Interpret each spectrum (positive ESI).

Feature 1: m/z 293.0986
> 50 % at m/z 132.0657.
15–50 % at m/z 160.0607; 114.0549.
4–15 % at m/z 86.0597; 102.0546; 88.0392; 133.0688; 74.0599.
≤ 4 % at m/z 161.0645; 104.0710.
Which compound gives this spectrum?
Putatively EDTA (C10H16N2O8, [M+H]+): OC(=O)CN(CCN(CC(=O)O)CC(=O)O)CC(=O)O. Class: Organic acids and derivatives / Carboxylic acids and derivatives. RT 14 s.

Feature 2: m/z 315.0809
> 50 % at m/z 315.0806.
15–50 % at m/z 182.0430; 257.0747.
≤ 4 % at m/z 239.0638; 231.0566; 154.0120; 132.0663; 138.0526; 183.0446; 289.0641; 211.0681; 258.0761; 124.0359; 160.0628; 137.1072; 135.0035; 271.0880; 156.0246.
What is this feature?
Fragments: 257.0747 C8H14N2NaO6+, 239.0638 C8H12N2NaO5+, 182.0430 C6H9NNaO4+, 138.0526 C5H9NNaO2+. Level 3: C10H16N2O8 | [M+Na]+ | EDTA or isomer | O=C(O)CN(CCN(CC(=O)O)CC(=O)O)CC(=O)O. (Organic acids and derivatives > Carboxylic acids and derivatives). RT 16 s.

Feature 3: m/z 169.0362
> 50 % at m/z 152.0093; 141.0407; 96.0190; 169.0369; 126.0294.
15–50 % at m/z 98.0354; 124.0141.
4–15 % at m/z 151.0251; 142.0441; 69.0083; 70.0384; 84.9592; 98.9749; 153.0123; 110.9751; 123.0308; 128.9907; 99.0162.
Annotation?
Losses: H2O (water) to 151.0251, CO (carbon monoxide) to 141.0407. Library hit: Uric acid; C5H4N4O3; [M+H]+; O=c1[nH]c(=O)c2[nH]c(=O)[nH]c2[nH]1. Compound class: Organoheterocyclic compounds / Imidazopyrimidines. RT 17 s.

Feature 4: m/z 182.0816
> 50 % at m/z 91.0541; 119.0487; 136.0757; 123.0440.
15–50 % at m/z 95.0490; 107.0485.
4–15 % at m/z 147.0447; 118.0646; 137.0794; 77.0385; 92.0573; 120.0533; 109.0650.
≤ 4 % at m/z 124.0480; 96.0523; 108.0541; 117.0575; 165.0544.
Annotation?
Fragments: 119.0487 C8H7O+, 91.0541 C7H7+. Neutral formula C9H11NO3 ([M+H]+); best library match Tyrosine, SMILES NC(Cc1ccc(O)cc1)C(=O)O. Belongs to Organic acids and derivatives / Carboxylic acids and derivatives. RT 19 s.

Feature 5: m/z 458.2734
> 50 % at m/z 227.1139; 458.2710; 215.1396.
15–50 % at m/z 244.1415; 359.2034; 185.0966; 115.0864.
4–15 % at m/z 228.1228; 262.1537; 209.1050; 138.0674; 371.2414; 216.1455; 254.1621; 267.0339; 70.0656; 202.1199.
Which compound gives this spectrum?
C19H36N7O6+; most likely C19H35N7O6 as [M+H]+. No structure assigned. Class: Polypeptides. RT 25 s.
Chance of each structure for C19H35N7O6 [M+H]+: 0.20 CC(C)C(NC(=O)C1CCCN1C(=O)C(CCCNC(=N)N)NC(=O)C(N)CO)C(=O)O (in silico); 0.80 something else

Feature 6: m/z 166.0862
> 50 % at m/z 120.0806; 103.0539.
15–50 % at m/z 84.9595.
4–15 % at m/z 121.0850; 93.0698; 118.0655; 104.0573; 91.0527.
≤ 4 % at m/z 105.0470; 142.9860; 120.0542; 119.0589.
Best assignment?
Fragment formulas: 120.0806 C8H10N+, 103.0539 C8H7+, 93.0698 C7H9+. Phenylalanine, NC(Cc1ccccc1)C(=O)O; C9H11NO2, [M+H]+. No standard was run. Class: Carboxylic acids and derivatives. RT 30 s.
Chance of each structure for C9H11NO2 [M+H]+: 0.92 Phenylalanine, NC(Cc1ccccc1)C(=O)O; 0.08 something else

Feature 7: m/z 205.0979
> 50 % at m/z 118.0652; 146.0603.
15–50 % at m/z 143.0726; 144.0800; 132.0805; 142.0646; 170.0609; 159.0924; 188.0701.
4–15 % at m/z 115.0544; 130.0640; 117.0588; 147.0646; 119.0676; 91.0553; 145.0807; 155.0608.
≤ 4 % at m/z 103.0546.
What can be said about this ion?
Level 2: Tryptophan | C11H12N2O2 | [M+H]+ | NC(Cc1c[nH]c2ccccc12)C(=O)O. Compound class: Organoheterocyclic compounds / Indoles and derivatives. RT 63 s.

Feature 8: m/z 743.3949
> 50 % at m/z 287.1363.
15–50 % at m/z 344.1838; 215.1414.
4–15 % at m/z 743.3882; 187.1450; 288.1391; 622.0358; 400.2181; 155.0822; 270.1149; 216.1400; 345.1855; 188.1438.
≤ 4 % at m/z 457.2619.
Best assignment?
C32H55N8O12+; most likely C32H54N8O12 as [M+H]+. No structure assigned. Class: Carboxylic acids and derivatives. RT 223 s.

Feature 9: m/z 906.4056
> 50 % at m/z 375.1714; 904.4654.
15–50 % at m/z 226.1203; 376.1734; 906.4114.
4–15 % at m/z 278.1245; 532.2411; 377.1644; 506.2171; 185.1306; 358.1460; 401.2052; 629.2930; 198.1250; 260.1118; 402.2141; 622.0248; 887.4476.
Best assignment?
C37H64N9O13S2+; most likely C37H63N9O13S2 as [M+H]+. No structure assigned. RT 242 s.
Chance of each structure for C37H63N9O13S2 [M+H]+: 0.21 CSCCC(NC(=O)C(CCC(N)=O)NC(=O)C1CCCN1C(=O)C(CCSC)NC(=O)C(CC(=O)O)NC(=O)C(NC(=O)C(CC(C)C)NC(=O)C(C)N)C(C)O)C(=O)O; 0.79 something else

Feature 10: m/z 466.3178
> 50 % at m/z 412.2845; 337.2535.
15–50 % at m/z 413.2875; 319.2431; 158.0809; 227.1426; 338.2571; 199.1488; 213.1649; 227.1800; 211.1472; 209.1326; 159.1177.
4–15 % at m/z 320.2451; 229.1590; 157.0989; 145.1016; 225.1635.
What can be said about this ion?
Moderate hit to glycocholic acid, CC(CCC(=O)NCC(=O)O)C1CCC2C3C(O)CC4CC(O)CCC4(C)C3CC(O)C12C; C26H43NO6 as [M+H]+. The formula is firmer than the structure. Could also be glycohyocholic acid (CC(CCC(=O)NCC(=O)O)C1CCC2C3C(O)C(O)C4CC(O)CCC4(C)C3CCC12C). Compound class: Lipids and lipid-like molecules / Steroids and steroid derivatives. RT 319 s.

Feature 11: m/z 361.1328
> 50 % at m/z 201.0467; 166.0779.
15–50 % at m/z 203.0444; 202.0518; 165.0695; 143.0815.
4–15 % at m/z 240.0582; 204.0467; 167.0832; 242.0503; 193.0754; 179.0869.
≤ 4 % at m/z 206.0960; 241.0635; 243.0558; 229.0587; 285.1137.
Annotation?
Peaks explained: 203.0444 C10H7N2O3+, 201.0467 C13H10Cl+. C19H22ClN2O3+; most likely C19H21ClN2O3 as [M+H]+. No structure assigned. RT 340 s.
Chance of each structure for C19H21ClN2O3 [M+H]+: 0.22 O=C(O)C[N+]1([O-])CCN(C(c2ccccc2)c2ccc(Cl)cc2)CC1 (in silico); 0.78 something else

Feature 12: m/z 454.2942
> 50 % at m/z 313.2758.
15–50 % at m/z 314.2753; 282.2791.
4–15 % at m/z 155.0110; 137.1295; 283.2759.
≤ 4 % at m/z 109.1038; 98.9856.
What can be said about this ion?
LPE 16:0, C21H44NO7P, [M+H]+; lysophosphatidylethanolamine by its class-specific fragments. RT 417 s.

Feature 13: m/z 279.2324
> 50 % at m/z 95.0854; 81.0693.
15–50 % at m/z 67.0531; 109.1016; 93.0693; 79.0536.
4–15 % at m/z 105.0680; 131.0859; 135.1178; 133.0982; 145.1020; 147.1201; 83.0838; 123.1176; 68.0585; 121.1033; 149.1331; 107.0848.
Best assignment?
Main product ions: 109.1016 C8H13+, 95.0854 C7H11+, 81.0693 C6H9+. Ion formula C18H31O2+; adduct and structure open. Class: Fatty Acyls. RT 423 s.

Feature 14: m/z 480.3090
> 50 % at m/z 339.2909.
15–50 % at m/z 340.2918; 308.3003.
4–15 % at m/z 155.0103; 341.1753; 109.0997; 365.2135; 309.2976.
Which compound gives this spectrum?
Fragment formulas: 339.2909 C21H39O3+, 155.0103 C3H8O5P+. Fragments are those of a lysophosphatidylethanolamine. Mass fits LPE 18:1, C23H46NO7P, as [M+H]+. RT 428 s.

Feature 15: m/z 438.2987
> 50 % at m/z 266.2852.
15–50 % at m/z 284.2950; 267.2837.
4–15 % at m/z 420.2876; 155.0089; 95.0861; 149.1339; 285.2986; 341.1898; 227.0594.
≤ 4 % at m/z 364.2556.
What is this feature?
Main product ions: 420.2876 C21H43NO5P+, 284.2950 C18H38NO+, 266.2852 C18H36N+, 95.0861 C7H11+. C21H45NO6P+; most likely C21H44NO6P as [M+H]+. No structure assigned. Class: Glycerophospholipids. RT 430 s.

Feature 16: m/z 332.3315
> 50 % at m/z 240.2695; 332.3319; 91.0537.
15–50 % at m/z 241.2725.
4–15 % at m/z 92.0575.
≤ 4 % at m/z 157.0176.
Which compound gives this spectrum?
Benzyl-dimethyl-tetradecylammonium, CCCCCCCCCCCCCC[N+](C)(C)Cc1ccccc1 or a close isomer (C23H42N, [M]+). Class: Benzene and substituted derivatives. RT 450 s.
Chance of each structure for C23H42N [M]+: 0.97 Benzyl-dimethyl-tetradecylammonium, CCCCCCCCCCCCCC[N+](C)(C)Cc1ccccc1; 0.03 something else

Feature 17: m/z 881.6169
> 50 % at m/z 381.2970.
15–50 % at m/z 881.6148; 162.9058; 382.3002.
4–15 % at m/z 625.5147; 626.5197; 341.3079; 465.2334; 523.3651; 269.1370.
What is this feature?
Not annotated. RT 544 s.

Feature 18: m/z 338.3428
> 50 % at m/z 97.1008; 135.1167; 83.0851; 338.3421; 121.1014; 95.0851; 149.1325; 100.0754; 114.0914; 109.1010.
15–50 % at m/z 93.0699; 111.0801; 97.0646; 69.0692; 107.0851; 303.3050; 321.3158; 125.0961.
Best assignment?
Ion formula C22H44NO+; adduct and structure open. Class: Fatty Acyls. RT 582 s.

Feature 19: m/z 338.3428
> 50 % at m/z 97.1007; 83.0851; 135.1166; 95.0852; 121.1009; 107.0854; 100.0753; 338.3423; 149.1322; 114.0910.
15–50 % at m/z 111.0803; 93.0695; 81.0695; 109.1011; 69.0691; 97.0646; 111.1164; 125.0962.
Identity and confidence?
Fragment formulas: 135.1166 C10H15+, 97.1007 C7H13+, 83.0851 C6H11+. Ion formula C22H44NO+; adduct and structure open. Class: Fatty Acyls. RT 584 s.

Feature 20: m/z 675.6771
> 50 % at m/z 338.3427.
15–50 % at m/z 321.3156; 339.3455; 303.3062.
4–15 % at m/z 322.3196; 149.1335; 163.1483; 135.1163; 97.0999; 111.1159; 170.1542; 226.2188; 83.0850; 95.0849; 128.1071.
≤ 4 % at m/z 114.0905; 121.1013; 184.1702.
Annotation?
Ion formula C44H87N2O2+; adduct and structure open. Class: Fatty Acyls. RT 584 s.

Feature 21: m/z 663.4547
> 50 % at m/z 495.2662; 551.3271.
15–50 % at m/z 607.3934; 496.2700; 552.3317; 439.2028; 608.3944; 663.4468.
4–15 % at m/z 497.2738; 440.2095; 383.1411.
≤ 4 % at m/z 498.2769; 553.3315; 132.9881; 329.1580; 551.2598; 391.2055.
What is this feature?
Peaks explained: 607.3934 C38H56O4P+, 551.3271 C34H48O4P+, 495.2662 C30H40O4P+, 439.2028 C26H32O4P+. Tris(2,4-di-tert-butylphenyl)phosphate, C42H63O4P, [M+H]+, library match (level 2). SMILES CC(C)(C)c1ccc(OP(=O)(Oc2ccc(C(C)(C)C)cc2C(C)(C)C)Oc2ccc(C(C)(C)C)cc2C(C)(C)C)c(C(C)(C)C)c1. Compound class: Organic acids and derivatives > Organic phosphoric acids and derivatives. RT 702 s.

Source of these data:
Organism or sample type: Homo sapiens
Instrument: maXis
Study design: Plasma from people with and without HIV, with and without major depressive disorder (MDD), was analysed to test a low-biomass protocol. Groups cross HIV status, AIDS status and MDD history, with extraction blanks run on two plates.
Run details: clinical group: HIV-, Current MDD; material: blood plasma
Data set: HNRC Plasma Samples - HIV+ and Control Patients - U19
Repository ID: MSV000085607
